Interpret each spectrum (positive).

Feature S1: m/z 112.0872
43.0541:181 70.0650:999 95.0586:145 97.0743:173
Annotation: C5H10N3+; most likely C5H9N3 as [M+H]+. No structure assigned. Eluted at 45.2 min.
Peaks: 43.0541: C3H7+ (C2H3N3 lost); 70.0650: C4H8N+ (CH2N2 lost)

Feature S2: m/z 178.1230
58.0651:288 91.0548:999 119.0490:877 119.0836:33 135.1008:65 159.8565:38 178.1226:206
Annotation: The ion is C11H16NO+. Eluted at 72.1 min.
Possible structures for C11H16NO [M]+ (probability): (3-formylphenyl)methyl-trimethylazanium, C[N+](C)(C)Cc1cccc(C=O)c1, p=0.34; (2-formylphenyl)methyl-trimethylazanium, C[N+](C)(C)Cc1ccccc1C=O, p=0.27; trimethyl(phenacyl)azanium, C[N+](C)(C)CC(=O)c1ccccc1, p=0.16; (4-formylphenyl)methyl-trimethylazanium, C[N+](C)(C)Cc1ccc(C=O)cc1, p=0.04; something else, p=0.19
Peaks: 58.0651: C3H8N+; 91.0548: C7H7+ (C4H9NO lost); 119.0490: C8H7O+ (C3H9N lost); 178.1226: precursor

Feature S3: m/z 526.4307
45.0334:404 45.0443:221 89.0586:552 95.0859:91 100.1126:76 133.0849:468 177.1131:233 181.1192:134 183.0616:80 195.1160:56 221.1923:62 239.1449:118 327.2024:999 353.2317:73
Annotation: C27H60NO8+; most likely C27H56O8 as [M+NH4]+. No structure assigned. Class: Organooxygen compounds. Eluted at 109.3 min.
Possible structures for C27H56O8 [M+NH4]+ (probability): CCCCCCCCCCCC(C)OCCOCCOCCOCCOCCOCCOCCO (in silico), p=0.07; CCCCCCCCCCCCCOCCOCCOCCOCCOCCOCCOCCO, p=0.07; something else, p=0.86
Peaks: 45.0334: C2H5O+; 95.0859: C7H11+; 195.1160: C15H15+; 327.2024: C14H31O8+

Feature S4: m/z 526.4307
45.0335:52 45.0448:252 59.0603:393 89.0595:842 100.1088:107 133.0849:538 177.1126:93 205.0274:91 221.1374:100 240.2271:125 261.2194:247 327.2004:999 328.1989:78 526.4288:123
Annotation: C27H60NO8+; most likely C27H56O8 as [M+NH4]+. No structure assigned. Eluted at 115.0 min.
Possible structures for C27H56O8 [M+NH4]+ (probability): CCCCCCCCCCCC(C)OCCOCCOCCOCCOCCOCCOCCO (in silico), p=0.07; CCCCCCCCCCCCCOCCOCCOCCOCCOCCOCCOCCO, p=0.07; something else, p=0.86
Peaks: 45.0335: C2H5O+; 261.2194: C18H29O+; 327.2004: C14H31O8+; 526.4288: precursor

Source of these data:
Organism or sample type: Homo sapiens
Acquired on: 6545 Q-TOF LC/MS
Run details: dose: 10 uL injection
Project: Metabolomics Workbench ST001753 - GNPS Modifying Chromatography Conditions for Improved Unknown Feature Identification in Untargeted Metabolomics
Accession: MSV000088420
